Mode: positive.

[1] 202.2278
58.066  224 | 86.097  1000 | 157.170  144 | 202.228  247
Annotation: The ion is C11H28N3+. Class: Organonitrogen compounds. (p = 1.00). Eluted at 3.7 min.
Assigned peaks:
- 58.066 C3H8N+ loss of C8H20N2
- 86.097 C5H12N+ loss of C6H16N2
- 157.170 C9H21N2+ loss of C2H7N
- 202.228 C11H28N3+ precursor
Ranked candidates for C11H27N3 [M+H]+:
- 2,6,10-Trimethyl-2,6,10-triazaundecane, CN(C)CCCN(C)CCCN(C)C: 51%
- none of these: 49%

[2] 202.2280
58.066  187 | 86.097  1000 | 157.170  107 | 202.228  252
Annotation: The ion is C11H28N3+. Class: Organonitrogen compounds. (p = 1.00). Eluted at 3.8 min.
Assigned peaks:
- 58.066 C3H8N+ loss of C8H20N2
- 86.097 C5H12N+ loss of C6H16N2
- 157.170 C9H21N2+ loss of C2H7N
- 202.228 C11H28N3+ precursor
Ranked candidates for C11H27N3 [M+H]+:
- 2,6,10-Trimethyl-2,6,10-triazaundecane, CN(C)CCCN(C)CCCN(C)C: 51%
- none of these: 49%

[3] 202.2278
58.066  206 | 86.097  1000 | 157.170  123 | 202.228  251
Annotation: The ion is C11H28N3+. Class: Organonitrogen compounds. (p = 1.00). Eluted at 3.6 min.
Assigned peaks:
- 58.066 C3H8N+ loss of C8H20N2
- 86.097 C5H12N+ loss of C6H16N2
- 157.170 C9H21N2+ loss of C2H7N
- 202.228 C11H28N3+ precursor
Ranked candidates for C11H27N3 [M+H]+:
- 2,6,10-Trimethyl-2,6,10-triazaundecane, CN(C)CCCN(C)CCCN(C)C: 51%
- none of these: 49%

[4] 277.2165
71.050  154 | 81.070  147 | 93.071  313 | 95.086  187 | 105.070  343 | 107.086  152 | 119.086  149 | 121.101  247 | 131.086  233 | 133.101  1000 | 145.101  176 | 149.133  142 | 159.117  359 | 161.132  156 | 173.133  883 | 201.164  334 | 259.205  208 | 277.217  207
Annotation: The ion is C18H29O2+. (p = 1.00). Eluted at 3.7 min.
Assigned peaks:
- 71.050 C4H7O+
- 81.070 C6H9+ loss of C12H20O2
- 93.071 C7H9+ loss of C11H20O2
- 95.086 C7H11+ loss of C11H18O2
- 105.070 C8H9+ loss of C10H20O2
- 107.086 C8H11+ loss of C10H18O2
- 119.086 C9H11+ loss of C9H18O2
- 121.101 C9H13+ loss of C9H16O2
- 131.086 C10H11+ loss of C8H18O2
- 133.101 C10H13+ loss of C8H16O2
- 145.101 C11H13+ loss of C7H16O2
- 149.133 C11H17+ loss of C7H12O2
- 159.117 C12H15+ loss of C6H14O2
- 161.132 C12H17+ loss of C6H12O2
- 173.133 C13H17+ loss of C5H12O2
- 201.164 C15H21+ loss of C3H8O2
- 277.217 C18H29O2+ precursor

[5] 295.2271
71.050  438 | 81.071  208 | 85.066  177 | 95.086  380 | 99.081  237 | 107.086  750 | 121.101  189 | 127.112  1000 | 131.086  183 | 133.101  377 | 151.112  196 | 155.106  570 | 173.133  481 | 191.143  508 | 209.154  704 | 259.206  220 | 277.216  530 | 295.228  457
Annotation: The ion is C18H31O3+. (p = 1.00). Eluted at 3.8 min.
Assigned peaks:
- 71.050 C4H7O+
- 81.071 C6H9+
- 85.066 C5H9O+
- 95.086 C7H11+
- 99.081 C6H11O+ loss of C12H20O2
- 107.086 C8H11+ loss of C10H20O3
- 121.101 C9H13+ loss of C9H18O3
- 127.112 C8H15O+ loss of C10H16O2
- 131.086 C10H11+ loss of C8H20O3
- 133.101 C10H13+ loss of C8H18O3
- 151.112 C10H15O+ loss of C8H16O2
- 155.106 C9H15O2+ loss of C9H16O
- 191.143 C13H19O+ loss of C5H12O2
- 209.154 C13H21O2+ loss of C5H10O
- 259.206 C18H27O+ loss of 2 H2O
- 277.216 C18H29O2+ loss of H2O
- 295.228 C18H31O3+ precursor

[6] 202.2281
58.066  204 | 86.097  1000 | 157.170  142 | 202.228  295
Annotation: The ion is C11H28N3+. Class: Organonitrogen compounds. (p = 1.00). Eluted at 3.5 min.
Assigned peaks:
- 58.066 C3H8N+ loss of C8H20N2
- 86.097 C5H12N+ loss of C6H16N2
- 157.170 C9H21N2+ loss of C2H7N
- 202.228 C11H28N3+ precursor
Ranked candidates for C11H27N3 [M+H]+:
- 2,6,10-Trimethyl-2,6,10-triazaundecane, CN(C)CCCN(C)CCCN(C)C: 51%
- none of these: 49%

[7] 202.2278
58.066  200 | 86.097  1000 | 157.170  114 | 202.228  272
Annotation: The ion is C11H28N3+. Class: Organonitrogen compounds. (p = 1.00). Eluted at 3.8 min.
Assigned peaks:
- 58.066 C3H8N+ loss of C8H20N2
- 86.097 C5H12N+ loss of C6H16N2
- 157.170 C9H21N2+ loss of C2H7N
- 202.228 C11H28N3+ precursor
Ranked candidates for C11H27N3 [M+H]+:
- 2,6,10-Trimethyl-2,6,10-triazaundecane, CN(C)CCCN(C)CCCN(C)C: 51%
- none of these: 49%

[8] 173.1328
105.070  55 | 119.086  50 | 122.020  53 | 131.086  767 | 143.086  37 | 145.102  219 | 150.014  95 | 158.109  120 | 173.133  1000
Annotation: The ion is C13H17+. (p = 1.00). Eluted at 3.5 min.
Assigned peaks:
- 105.070 C8H9+ loss of C5H8
- 119.086 C9H11+ loss of C4H6
- 131.086 C10H11+ loss of C3H6
- 143.086 C11H11+ loss of C2H6
- 145.102 C11H13+ loss of C2H4
- 158.109 C12H14+•
- 173.133 C13H17+ precursor

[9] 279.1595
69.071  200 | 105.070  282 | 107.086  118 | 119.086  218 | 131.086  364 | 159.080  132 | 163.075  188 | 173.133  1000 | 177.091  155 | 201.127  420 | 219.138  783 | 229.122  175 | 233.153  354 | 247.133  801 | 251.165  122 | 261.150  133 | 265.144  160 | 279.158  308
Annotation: The ion is C16H23O4+. This ion alone may not settle the call. (p = 0.97). Eluted at 3.5 min.
Assigned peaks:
- 69.071 C5H9+
- 105.070 C8H9+ loss of C8H14O4
- 107.086 C8H11+ loss of C8H12O4
- 119.086 C9H11+ loss of C7H12O4
- 131.086 C10H11+ loss of C6H12O4
- 159.080 C11H11O+ loss of C5H12O3
- 163.075 C10H11O2+ loss of C6H12O2
- 173.133 C13H17+ loss of C3H6O4
- 177.091 C11H13O2+ loss of C5H10O2
- 201.127 C14H17O+ loss of C2H6O3
- 219.138 C14H19O2+ loss of C2H4O2
- 229.122 C15H17O2+ loss of CH6O2
- 247.133 C15H19O3+ loss of CH4O
- 251.165 C15H23O3+ loss of CO
- 261.150 C16H21O3+ loss of H2O
- 265.144 C15H21O4+ loss of CH2
- 279.158 C16H23O4+ precursor

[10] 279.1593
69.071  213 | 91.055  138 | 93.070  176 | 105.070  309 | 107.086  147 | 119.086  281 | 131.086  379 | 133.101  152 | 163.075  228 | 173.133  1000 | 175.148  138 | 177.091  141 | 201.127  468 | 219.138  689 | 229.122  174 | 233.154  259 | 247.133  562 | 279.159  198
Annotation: The ion is C16H23O4+. This ion alone may not settle the call. (p = 0.98). Eluted at 3.5 min.
Assigned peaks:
- 69.071 C5H9+
- 91.055 C7H7+ loss of C9H16O4
- 93.070 C7H9+ loss of C9H14O4
- 105.070 C8H9+ loss of C8H14O4
- 107.086 C8H11+ loss of C8H12O4
- 119.086 C9H11+ loss of C7H12O4
- 131.086 C10H11+ loss of C6H12O4
- 133.101 C10H13+ loss of C6H10O4
- 163.075 C10H11O2+ loss of C6H12O2
- 173.133 C13H17+ loss of C3H6O4
- 175.148 C13H19+ loss of C3H4O4
- 177.091 C11H13O2+ loss of C5H10O2
- 201.127 C14H17O+ loss of C2H6O3
- 219.138 C14H19O2+ loss of C2H4O2
- 229.122 C15H17O2+ loss of CH6O2
- 233.154 C15H21O2+ loss of CH2O2
- 247.133 C15H19O3+ loss of CH4O
- 279.159 C16H23O4+ precursor

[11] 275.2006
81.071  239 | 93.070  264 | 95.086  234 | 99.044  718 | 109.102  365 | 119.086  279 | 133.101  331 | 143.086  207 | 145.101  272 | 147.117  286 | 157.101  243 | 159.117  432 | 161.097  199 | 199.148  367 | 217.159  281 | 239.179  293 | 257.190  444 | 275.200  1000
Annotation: The ion is C18H27O2+. (p = 1.00). Eluted at 3.6 min.
Assigned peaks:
- 81.071 C6H9+ loss of C12H18O2
- 93.070 C7H9+ loss of C11H18O2
- 95.086 C7H11+ loss of C11H16O2
- 99.044 C5H7O2+ loss of C13H20
- 109.102 C8H13+ loss of C10H14O2
- 119.086 C9H11+ loss of C9H16O2
- 133.101 C10H13+ loss of C8H14O2
- 143.086 C11H11+ loss of C7H16O2
- 145.101 C11H13+ loss of C7H14O2
- 147.117 C11H15+ loss of C7H12O2
- 157.101 C12H13+ loss of C6H14O2
- 159.117 C12H15+ loss of C6H12O2
- 161.097 C11H13O+ loss of C7H14O
- 217.159 C15H21O+ loss of C3H6O
- 257.190 C18H25O+ loss of H2O
- 275.200 C18H27O2+ precursor

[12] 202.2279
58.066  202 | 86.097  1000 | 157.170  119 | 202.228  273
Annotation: The ion is C11H28N3+. Class: Organonitrogen compounds. (p = 1.00). Eluted at 3.9 min.
Assigned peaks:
- 58.066 C3H8N+ loss of C8H20N2
- 86.097 C5H12N+ loss of C6H16N2
- 157.170 C9H21N2+ loss of C2H7N
- 202.228 C11H28N3+ precursor
Ranked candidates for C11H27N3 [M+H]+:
- 2,6,10-Trimethyl-2,6,10-triazaundecane, CN(C)CCCN(C)CCCN(C)C: 51%
- none of these: 49%

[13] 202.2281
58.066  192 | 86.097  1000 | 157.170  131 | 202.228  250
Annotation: The ion is C11H28N3+. Class: Organonitrogen compounds. (p = 1.00). Eluted at 3.7 min.
Assigned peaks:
- 58.066 C3H8N+ loss of C8H20N2
- 86.097 C5H12N+ loss of C6H16N2
- 157.170 C9H21N2+ loss of C2H7N
- 202.228 C11H28N3+ precursor
Ranked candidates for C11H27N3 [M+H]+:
- 2,6,10-Trimethyl-2,6,10-triazaundecane, CN(C)CCCN(C)CCCN(C)C: 51%
- none of these: 49%

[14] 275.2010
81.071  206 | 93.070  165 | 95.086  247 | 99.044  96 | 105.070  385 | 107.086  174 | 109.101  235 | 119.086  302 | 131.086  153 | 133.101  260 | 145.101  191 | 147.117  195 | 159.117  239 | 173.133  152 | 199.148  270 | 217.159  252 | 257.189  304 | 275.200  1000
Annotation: The ion is C18H27O2+. (p = 1.00). Eluted at 3.7 min.
Assigned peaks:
- 81.071 C6H9+ loss of C12H18O2
- 93.070 C7H9+ loss of C11H18O2
- 95.086 C7H11+ loss of C11H16O2
- 99.044 C5H7O2+ loss of C13H20
- 105.070 C8H9+ loss of C10H18O2
- 107.086 C8H11+ loss of C10H16O2
- 109.101 C8H13+ loss of C10H14O2
- 119.086 C9H11+ loss of C9H16O2
- 131.086 C10H11+ loss of C8H16O2
- 133.101 C10H13+ loss of C8H14O2
- 145.101 C11H13+ loss of C7H14O2
- 147.117 C11H15+ loss of C7H12O2
- 159.117 C12H15+ loss of C6H12O2
- 173.133 C13H17+ loss of C5H10O2
- 199.148 C15H19+ loss of C3H8O2
- 217.159 C15H21O+ loss of C3H6O
- 275.200 C18H27O2+ precursor

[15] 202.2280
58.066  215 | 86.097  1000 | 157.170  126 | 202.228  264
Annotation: The ion is C11H28N3+. Class: Organonitrogen compounds. (p = 1.00). Eluted at 3.9 min.
Assigned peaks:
- 58.066 C3H8N+ loss of C8H20N2
- 86.097 C5H12N+ loss of C6H16N2
- 157.170 C9H21N2+ loss of C2H7N
- 202.228 C11H28N3+ precursor
Ranked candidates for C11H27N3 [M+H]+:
- 2,6,10-Trimethyl-2,6,10-triazaundecane, CN(C)CCCN(C)CCCN(C)C: 51%
- none of these: 49%

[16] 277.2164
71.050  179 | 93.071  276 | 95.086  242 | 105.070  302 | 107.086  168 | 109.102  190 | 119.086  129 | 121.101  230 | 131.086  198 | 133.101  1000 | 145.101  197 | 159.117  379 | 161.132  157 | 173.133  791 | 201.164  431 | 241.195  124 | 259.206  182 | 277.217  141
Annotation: Ion C18H29O2+, likely [M+H]+ of C18H28O2; structure open. (p = 0.83). Eluted at 3.6 min.
Assigned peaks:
- 71.050 C4H7O+
- 93.071 C7H9+ loss of C11H20O2
- 95.086 C7H11+ loss of C11H18O2
- 105.070 C8H9+ loss of C10H20O2
- 107.086 C8H11+ loss of C10H18O2
- 109.102 C8H13+ loss of C10H16O2
- 119.086 C9H11+ loss of C9H18O2
- 121.101 C9H13+ loss of C9H16O2
- 131.086 C10H11+ loss of C8H18O2
- 133.101 C10H13+ loss of C8H16O2
- 145.101 C11H13+ loss of C7H16O2
- 159.117 C12H15+ loss of C6H14O2
- 161.132 C12H17+ loss of C6H12O2
- 173.133 C13H17+ loss of C5H12O2
- 201.164 C15H21+ loss of C3H8O2
- 241.195 C18H25+ loss of 2 H2O
- 259.206 C18H27O+ loss of H2O
- 277.217 C18H29O2+ precursor

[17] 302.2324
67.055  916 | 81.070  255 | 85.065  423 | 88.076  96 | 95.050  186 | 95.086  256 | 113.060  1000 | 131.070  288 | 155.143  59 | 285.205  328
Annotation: The ion is C16H32NO4+. (p = 1.00). Eluted at 3.9 min.
Assigned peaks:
- 67.055 C5H7+
- 81.070 C6H9+
- 85.065 C5H9O+
- 95.050 C6H7O+
- 95.086 C7H11+
- 113.060 C6H9O2+ loss of C10H23NO2
- 131.070 C6H11O3+ loss of C10H21NO
- 155.143 C10H19O+ loss of C6H13NO3

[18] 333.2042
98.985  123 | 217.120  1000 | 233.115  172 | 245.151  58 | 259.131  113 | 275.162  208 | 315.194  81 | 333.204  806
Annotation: The ion is C18H30NaO4+. This ion alone may not settle the call. (p = 0.93). Eluted at 3.6 min.
Assigned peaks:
- 217.120 C12H18NaO2+ loss of C6H12O2
- 233.115 C12H18NaO3+ loss of C6H12O
- 245.151 C14H22NaO2+ loss of C4H8O2
- 259.131 C14H20NaO3+ loss of C4H10O
- 275.162 C15H24NaO3+ loss of C3H6O
- 315.194 C18H28NaO3+ loss of H2O
- 333.204 C18H30NaO4+ precursor

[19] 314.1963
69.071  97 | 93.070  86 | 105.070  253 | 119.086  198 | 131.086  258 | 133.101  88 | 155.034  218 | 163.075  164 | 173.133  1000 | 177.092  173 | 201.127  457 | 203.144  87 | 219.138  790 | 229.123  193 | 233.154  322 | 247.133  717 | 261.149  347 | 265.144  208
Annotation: Ion C16H28NO5+, likely [M+NH4]+ of C16H24O5; structure open. Class: Prenol lipids. (p = 0.99). Eluted at 3.5 min.
Assigned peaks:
- 69.071 C5H9+
- 93.070 C7H9+
- 105.070 C8H9+
- 119.086 C9H11+ loss of C7H17NO5
- 131.086 C10H11+ loss of C6H17NO5
- 133.101 C10H13+ loss of C6H15NO5
- 155.034 C7H7O4+ loss of C9H21NO
- 163.075 C10H11O2+ loss of C6H17NO3
- 173.133 C13H17+ loss of C3H11NO5
- 201.127 C14H17O+ loss of C2H11NO4
- 203.144 C14H19O+ loss of C2H9NO4
- 219.138 C14H19O2+ loss of C2H9NO3
- 229.123 C15H17O2+ loss of CH11NO3
- 233.154 C15H21O2+ loss of CH7NO3
- 247.133 C15H19O3+ loss of CH9NO2
- 261.149 C16H21O3+ loss of 2 H2O + NH3
- 265.144 C15H21O4+ loss of CH7NO

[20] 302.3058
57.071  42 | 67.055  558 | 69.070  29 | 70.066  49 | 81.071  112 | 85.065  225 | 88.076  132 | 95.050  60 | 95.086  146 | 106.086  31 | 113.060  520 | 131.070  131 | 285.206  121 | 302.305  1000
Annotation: The ion is C18H40NO2+. (p = 1.00). Eluted at 3.9 min.
Assigned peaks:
- 57.071 C4H9+
- 67.055 C5H7+
- 69.070 C5H9+
- 81.071 C6H9+
- 85.065 C5H9O+
- 95.086 C7H11+
- 302.305 C18H40NO2+ precursor

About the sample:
Organism: Croton thorelii
Instrument: Q Exactive
Study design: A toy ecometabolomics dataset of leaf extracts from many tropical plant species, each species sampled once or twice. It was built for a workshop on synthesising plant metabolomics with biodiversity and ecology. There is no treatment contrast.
Run details: material: leaves; method: Q Exactive, reverse phase C18, ESI positive; extract: ethyl acetate (100%)
Data set: sdiv ecometabolomics toydataset
